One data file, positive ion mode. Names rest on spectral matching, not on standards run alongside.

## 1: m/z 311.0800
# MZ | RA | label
92.0494 | 207 | C6H6N+
108.0443 | 300 | C6H6NO+
110.0600 | 16 | C6H8NO+
127.0502 | 19 | C5H7N2O2+
154.0611 | 27 | C6H8N3O2+
155.0688 | 45 | 
156.0114 | 622 | C6H6NO2S+
156.0768 | 711 | C6H10N3O2+
157.0153 | 15 | 
157.0809 | 16 | 
173.0582 | 24 | 
218.0231 | 122 | C6H8N3O4S+ loss of C6H7N
230.0797 | 30 | 
236.0332 | 19 | 
245.1030 | 175 | C12H13N4O2+ loss of H2O2S
311.0801 | 999 | C12H15N4O4S+ (precursor)
What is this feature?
Level 2: Sulfadimethoxine | C12H14N4O4S | [M+H]+ | COc1cc(NS(=O)(=O)c2ccc(N)cc2)nc(OC)n1 Ambiguous: Sulfadoxine (COc1ncnc(NS(=O)(=O)c2ccc(N)cc2)c1OC) fits too. Class: Benzene and substituted derivatives. RT = 217 s

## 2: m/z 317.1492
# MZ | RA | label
134.0600 | 47 | C8H8NO+
152.0706 | 80 | C8H10NO2+
174.0916 | 44 | C11H12NO+
229.1337 | 999 | C14H17N2O+ loss of C3H4O3
230.1366 | 66 | 
243.1494 | 43 | C15H19N2O+ loss of C2H2O3
255.1490 | 123 | C16H19N2O+ loss of CH2O3
257.1283 | 432 | C15H17N2O2+ loss of C2H4O2
257.9675 | 61 | 
258.1320 | 36 | 
261.1595 | 34 | 
271.1440 | 456 | C16H19N2O2+ loss of CH2O2
272.1491 | 32 | 
289.1544 | 555 | C16H21N2O3+ loss of CO
290.1578 | 46 | 
294.9176 | 54 | 
299.1386 | 339 | C17H19N2O3+ loss of H2O
317.1504 | 110 | C17H21N2O4+ (precursor)
Annotation?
Likely formula C17H20N2O4 ([M+H]+, ion C17H21N2O4+). Likely class: Tetrapyrroles and derivatives. RT = 220 s.
Structure candidates for C17H20N2O4 [M+H]+, most likely first: CCC1=C(C)C(=O)NC1=Cc1[nH]c(C=O)c(CCC(=O)O)c1C (in silico) 0.11 | CCC1=C(C)C(=Cc2[nH]c(C=O)c(CCC(=O)O)c2C)NC1=O (in silico) 0.05 | something else 0.84

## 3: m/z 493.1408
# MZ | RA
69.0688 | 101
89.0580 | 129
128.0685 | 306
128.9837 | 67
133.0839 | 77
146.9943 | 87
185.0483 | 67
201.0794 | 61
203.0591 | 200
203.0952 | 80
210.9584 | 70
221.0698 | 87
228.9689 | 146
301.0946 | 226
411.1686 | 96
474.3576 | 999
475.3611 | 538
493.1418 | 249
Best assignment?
Unknown. RT = 227 s

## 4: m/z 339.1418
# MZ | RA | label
79.0544 | 76 | C6H7+
81.0701 | 57 | C6H9+
93.0702 | 52 | C7H9+
95.0855 | 84 | C7H11+
109.1011 | 39 | C8H13+
119.0855 | 61 | C9H11+
124.0759 | 46 | 
137.0961 | 213 | C9H13O+
145.0647 | 41 | C10H9O+
158.9765 | 50 | 
197.1170 | 92 | C11H17O3+
219.0991 | 179 | C11H16NaO3+
263.0391 | 76 | 
279.0558 | 57 | 
279.1199 | 770 | C13H20NaO5+ loss of C2H4O2
280.1234 | 39 | 
291.0339 | 126 | 
339.1416 | 999 | C15H24NaO7+ (precursor)
Best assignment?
Likely formula C15H24O7 ([M+Na]+, ion C15H24NaO7+). RT = 233 s.
Structure candidates for C15H24O7 [M+Na]+, most likely first: CC(=O)OCC(OC(C)=O)C1(C)CCC(C(C)OC(C)=O)O1 0.09 | CC(=O)OC(C)C1OC(OC(C)=O)C(OC(C)=O)C(C)C1C 0.08 | CC(=O)OCC1CC(C)C(OC(C)=O)C(OC(C)=O)C(C)O1 0.07 | CCC1OC(COC(C)=O)C(OC(C)=O)C(C)C1OC(C)=O 0.04 | something else 0.72

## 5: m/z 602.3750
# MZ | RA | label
89.0597 | 242 | C4H9O2+
97.1011 | 49 | C7H13+
125.0961 | 57 | C8H13O+
133.0859 | 130 | 
177.1121 | 34 | 
197.1171 | 26 | 
215.1279 | 999 | C11H19O4+
216.1314 | 50 | 
259.1537 | 155 | C13H23O5+
303.1795 | 105 | C15H27O6+
347.2065 | 39 | 
Which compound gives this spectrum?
Likely formula C27H52O13 ([M+NH4]+, ion C27H56NO13+). RT = 246 s.
Structure candidates for C27H52O13 [M+NH4]+, most likely first: O=C(O)CCCCCCCC(=O)OCCOCCOCCOCCOCCOCCOCCOCCOCCO (in silico) 0.15 | O=C(CCCCCCCC(=O)OCCOCCOCCOCCOCCO)OCCOCCOCCOCCO (in silico) 0.07 | something else 0.78

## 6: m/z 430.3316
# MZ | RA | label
81.0336 | 13 | C5H5O+
89.0597 | 14 | 
95.0855 | 7 | 
100.0756 | 31 | C5H10NO+
107.0854 | 7 | 
110.0603 | 6 | 
121.1013 | 6 | 
128.0706 | 227 | C6H10NO2+
129.0742 | 7 | 
133.0857 | 8 | 
140.1070 | 19 | C8H14NO+
147.1166 | 9 | 
156.1020 | 13 | C8H14NO2+
161.1324 | 31 | C12H17+
255.2106 | 19 | C19H27+
273.2209 | 22 | C19H29O+
306.1324 | 7 | 
430.3316 | 999 | C27H44NO3+ (precursor)
Identity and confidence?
Composition C27H44NO3+; not identified further. RT = 248 s

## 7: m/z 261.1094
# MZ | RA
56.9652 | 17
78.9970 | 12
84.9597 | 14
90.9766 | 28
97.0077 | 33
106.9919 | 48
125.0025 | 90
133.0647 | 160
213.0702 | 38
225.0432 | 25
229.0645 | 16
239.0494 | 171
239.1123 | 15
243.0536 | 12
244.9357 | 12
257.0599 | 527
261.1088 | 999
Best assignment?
No annotation. RT = 248 s

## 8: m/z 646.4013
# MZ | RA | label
87.0441 | 24 | 
89.0597 | 274 | C4H9O2+
97.1012 | 57 | C7H13+
125.0961 | 65 | C8H13O+
133.0859 | 147 | 
177.1122 | 37 | 
197.1172 | 28 | 
215.1280 | 999 | C11H19O4+
216.1312 | 49 | 
241.1435 | 21 | 
259.1537 | 160 | C13H23O5+
303.1795 | 102 | C15H27O6+
347.2068 | 42 | C17H31O7+
Identity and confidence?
Likely formula C29H56O14 ([M+NH4]+, ion C29H60NO14+). RT = 249 s.
Structure candidates for C29H56O14 [M+NH4]+, most likely first: O=C(O)CCCCCCCC(=O)OCCOCCOCCOCCOCCOCCOCCOCCOCCOCCO (in silico) 0.16 | something else 0.84

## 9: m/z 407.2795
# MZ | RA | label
81.0700 | 93 | C6H9+
107.0855 | 81 | C8H11+
125.0960 | 107 | 
145.1011 | 216 | C11H13+
147.1168 | 163 | C11H15+
149.0961 | 114 | 
159.1168 | 99 | C12H15+
161.1325 | 116 | C12H17+
197.1324 | 152 | C15H17+
213.1637 | 107 | C16H21+
243.1378 | 319 | 
271.1692 | 91 | 
307.2411 | 321 | C23H31+
325.2522 | 203 | C23H33O+ loss of CH6O4
335.2366 | 327 | C24H31O+ loss of H8O4
353.2476 | 999 | C24H33O2+ loss of 3 H2O
354.2511 | 102 | 
371.2584 | 360 | C24H35O3+ loss of 2 H2O
Best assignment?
Neutral formula C24H38O5 ([M+H]+); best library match 3-alpha-7-beta-12-keto, SMILES CC(CCC(=O)O)C1CCC2C3C(O)CC4CC(O)CCC4(C)C3CC(=O)C12C. Belongs to Steroids and steroid derivatives. RT = 250 s

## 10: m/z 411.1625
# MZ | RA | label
79.0544 | 111 | C6H7+
89.0597 | 32 | C4H9O2+
91.0543 | 26 | C7H7+
95.0491 | 28 | C6H7O+
105.0700 | 32 | C8H9+
107.0855 | 149 | C8H11+
118.0861 | 55 | 
131.0856 | 92 | C10H11+
149.0962 | 520 | C10H13O+
199.1327 | 93 | C11H19O3+
209.1166 | 35 | C12H17O3+
229.1440 | 43 | C12H21O4+
231.0996 | 76 | C12H16NaO3+
291.1198 | 292 | C14H20NaO5+
351.1417 | 442 | C16H24NaO7+ loss of C2H4O2
352.1456 | 40 | 
370.8827 | 49 | 
411.1625 | 999 | C18H28NaO9+ (precursor)
Which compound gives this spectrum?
Likely formula C18H28O9 ([M+Na]+, ion C18H28NaO9+). RT = 250 s.
Structure candidates for C18H28O9 [M+Na]+, most likely first: CC(=O)OCC(OC(C)=O)C1(C)CCC(C(C)(COC(C)=O)OC(C)=O)O1 0.08 | CC(=O)OCC(C)C(OC(C)=O)C1OC(OC(C)=O)CC(OC(C)=O)C1C 0.03 | something else 0.89

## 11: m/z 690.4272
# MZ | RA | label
87.0441 | 31 | 
89.0597 | 305 | C4H9O2+
97.1012 | 57 | C7H13+
99.0440 | 21 | 
125.0961 | 58 | C8H13O+
133.0859 | 165 | 
177.1121 | 41 | C8H17O4+
197.1170 | 27 | 
215.1279 | 999 | C11H19O4+
216.1313 | 52 | 
241.1436 | 27 | 
259.1537 | 170 | C13H23O5+
303.1795 | 110 | C15H27O6+
347.2063 | 47 | C17H31O7+
Best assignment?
Likely formula C31H60O15 ([M+NH4]+, ion C31H64NO15+). RT = 251 s.
Structure candidates for C31H60O15 [M+NH4]+, most likely first: O=C(O)CCCCCCCC(=O)OCCOCCOCCOCCOCCOCCOCCOCCOCCOCCOCCO (in silico) 0.20 | something else 0.80

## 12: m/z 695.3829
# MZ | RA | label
73.0286 | 8 | C3H5O2+
74.0460 | 7 | 
79.0544 | 8 | C6H7+
81.0700 | 7 | C6H9+
83.0491 | 9 | C5H7O+
87.0441 | 29 | C4H7O2+
89.0597 | 113 | C4H9O2+
103.0390 | 13 | C4H7O3+
109.1013 | 9 | C8H13+
121.1006 | 9 | C9H13+
125.0957 | 7 | C8H13O+
133.0862 | 51 | 
177.1124 | 9 | C8H17O4+
467.7650 | 7 | 
497.5051 | 7 | 
507.2777 | 31 | 
508.2796 | 8 | 
695.3831 | 999 | C31H60NaO15+ (precursor)
Best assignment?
Likely formula C31H60O15 ([M+Na]+, ion C31H60NaO15+). Another ion of the same compound would help confirm this. RT = 252 s

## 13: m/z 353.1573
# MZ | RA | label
81.0700 | 49 | C6H9+
91.0542 | 35 | C7H7+
93.0699 | 251 | C7H9+
105.0699 | 35 | C8H9+
106.0286 | 49 | 
107.0856 | 33 | C8H11+
109.1012 | 28 | C8H13+
124.0393 | 59 | 
124.0753 | 21 | 
126.0914 | 19 | 
133.1011 | 146 | 
151.1117 | 119 | C10H15O+
211.1326 | 35 | C12H19O3+
233.1149 | 119 | C12H18NaO3+
292.1236 | 23 | 
293.1353 | 683 | C14H22NaO5+ loss of C2H4O2
294.1393 | 54 | 
353.1570 | 999 | C16H26NaO7+ (precursor)
Best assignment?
Likely formula C16H26O7 ([M+Na]+, ion C16H26NaO7+). RT = 253 s

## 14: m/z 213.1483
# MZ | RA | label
56.9652 | 53 | 
57.0703 | 164 | C4H9+
67.0545 | 76 | C5H7+
69.0701 | 56 | C5H9+
79.0543 | 72 | C6H7+
81.0700 | 82 | C6H9+
85.1012 | 803 | C6H13+
93.0698 | 134 | C7H9+
95.0855 | 132 | C7H11+
107.0855 | 112 | C8H11+
111.0440 | 65 | C6H7O2+
113.0960 | 999 | C7H13O+
121.1011 | 53 | C9H13+ loss of C3H8O3
149.1325 | 214 | C11H17+ loss of CH2O2 + H2O
153.1273 | 581 | C10H17O+ loss of C2H4O2
171.1379 | 59 | C10H19O2+ loss of C2H2O
195.1376 | 53 | C12H19O2+ loss of H2O
213.1483 | 696 | C12H21O3+ (precursor)
Best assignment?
Composition C12H21O3+; not identified further. RT = 254 s

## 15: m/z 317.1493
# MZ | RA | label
86.0965 | 39 | 
134.0603 | 39 | 
152.0706 | 71 | C8H10NO2+
174.0911 | 35 | 
188.1067 | 30 | 
201.0545 | 30 | 
229.1336 | 999 | C14H17N2O+ loss of C3H4O3
230.1367 | 55 | 
243.1493 | 40 | C15H19N2O+ loss of C2H2O3
255.1488 | 124 | C16H19N2O+ loss of CH2O3
257.1283 | 452 | C15H17N2O2+ loss of C2H4O2
258.1317 | 35 | 
271.1438 | 527 | C16H19N2O2+ loss of CH2O2
272.1484 | 55 | 
289.1542 | 573 | C16H21N2O3+ loss of CO
290.1578 | 49 | 
299.1385 | 370 | C17H19N2O3+ loss of H2O
317.1492 | 137 | C17H21N2O4+ (precursor)
Identity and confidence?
Likely formula C17H20N2O4 ([M+H]+, ion C17H21N2O4+). Likely class: Tetrapyrroles and derivatives. RT = 256 s.
Structure candidates for C17H20N2O4 [M+H]+, most likely first: CCC1=C(C)C(=O)NC1=Cc1[nH]c(C=O)c(CCC(=O)O)c1C (in silico) 0.11 | CCC1=C(C)C(=Cc2[nH]c(C=O)c(CCC(=O)O)c2C)NC1=O (in silico) 0.05 | something else 0.84

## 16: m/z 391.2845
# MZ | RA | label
57.0703 | 117 | C4H9+
71.0858 | 168 | C5H11+
81.0700 | 89 | C6H9+
107.0854 | 89 | C8H11+
133.1011 | 75 | 
135.0804 | 83 | C9H11O+
145.1012 | 101 | C11H13+
149.0234 | 999 | C8H5O3+
159.1169 | 74 | C12H15+
167.0339 | 109 | C8H7O4+
247.1691 | 515 | C16H23O2+
337.2516 | 111 | C24H33O+ loss of 3 H2O
355.2633 | 854 | C24H35O2+ loss of 2 H2O
356.2672 | 117 | 
373.2361 | 76 | 
373.2752 | 131 | C24H37O3+ loss of H2O
384.8554 | 75 | 
387.1147 | 79 | 
Annotation?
Composition C24H39O4+; not identified further. Likely class: Steroids and steroid derivatives. RT = 257 s

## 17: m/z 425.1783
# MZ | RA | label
89.0597 | 72 | C4H9O2+
93.0699 | 66 | C7H9+
105.0698 | 55 | C8H9+
119.0856 | 45 | C9H11+
121.0757 | 139 | 
121.1011 | 67 | C9H13+
145.1012 | 127 | C11H13+
163.1118 | 296 | C11H15O+
181.1222 | 43 | C11H17O2+
215.1278 | 60 | C11H19O4+
223.1329 | 138 | C13H19O3+
245.1142 | 43 | C13H18NaO3+
283.1534 | 70 | C15H23O5+
305.1353 | 574 | C15H22NaO5+
365.1572 | 912 | C17H26NaO7+ loss of C2H4O2
366.1607 | 85 | 
385.1901 | 58 | 
425.1776 | 999 | C19H30NaO9+ (precursor)
What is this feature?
Likely formula C19H30O9 ([M+Na]+, ion C19H30NaO9+). RT = 259 s.
Structure candidates for C19H30O9 [M+Na]+, most likely first: CCC(OC(C)=O)C(C)C1OC(OC(C)=O)(C(=O)OC)CC(OC(C)=O)C1C 0.07 | CC(=O)OCC(OC(C)=O)C(OC(C)=O)C1OC(C)(C)CC(OC(C)=O)C1C 0.05 | CCC(OC(C)=O)C(OC(C)=O)C1OC(C)(C(=O)OC)CC(OC(C)=O)C1C 0.04 | CCC(OC(C)=O)C(OC(C)=O)C1OC(OC(C)=O)(C(=O)OC)CC(C)C1C 0.04 | something else 0.80

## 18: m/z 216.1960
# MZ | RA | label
55.0548 | 17 | 
56.9652 | 37 | 
57.0703 | 204 | C4H9+
67.0547 | 17 | 
69.0700 | 23 | C5H9+
71.0858 | 114 | C5H11+
76.0395 | 223 | C2H6NO2+
81.0701 | 49 | C6H9+
84.9597 | 34 | 
85.1012 | 88 | C6H13+
95.0854 | 27 | C7H11+
146.0415 | 14 | 
156.1747 | 103 | C10H22N+ loss of C2H4O2
161.1327 | 20 | 
170.1904 | 568 | C11H24N+ loss of CH2O2
171.1939 | 30 | 
198.0010 | 50 | 
216.1960 | 999 | C12H26NO2+ (precursor)
Best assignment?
Likely formula C12H25NO2 ([M+H]+, ion C12H26NO2+). Likely class: Carboxylic acids and derivatives. RT = 262 s.
Structure candidates for C12H25NO2 [M+H]+, most likely first: 2-(decylamino)acetic acid, CCCCCCCCCCNCC(=O)O 0.17 | something else 0.83

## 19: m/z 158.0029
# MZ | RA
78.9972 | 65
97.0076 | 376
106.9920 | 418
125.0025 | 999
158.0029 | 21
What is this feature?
No confident match or formula. RT = 262 s

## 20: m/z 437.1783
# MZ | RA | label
81.0702 | 53 | C6H9+
89.0597 | 66 | C4H9O2+
91.0541 | 62 | C7H7+
105.0698 | 62 | C8H9+
117.0700 | 151 | C9H9+
131.0855 | 107 | C10H11+
133.1011 | 99 | 
157.1013 | 61 | C12H13+
175.1117 | 245 | C12H15O+
235.1328 | 198 | C14H19O3+
257.1147 | 52 | C14H18NaO3+
317.1366 | 201 | C16H22NaO5+
368.8861 | 72 | 
377.1573 | 706 | C18H26NaO7+ loss of C2H4O2
378.1613 | 63 | 
378.8712 | 218 | 
396.8819 | 73 | 
437.1787 | 999 | C20H30NaO9+ (precursor)
Annotation?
Likely formula C20H30O9 ([M+Na]+, ion C20H30NaO9+). RT = 266 s

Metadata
Species: Homo sapiens
Instrument: Q Exactive
Study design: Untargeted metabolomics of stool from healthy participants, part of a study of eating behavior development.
Material: stool
Method: C18 RP-UHPLC, Q Exactive, positive mode
Extract: ethanol-water (9:1)
Clinical group: healthy
Dataset: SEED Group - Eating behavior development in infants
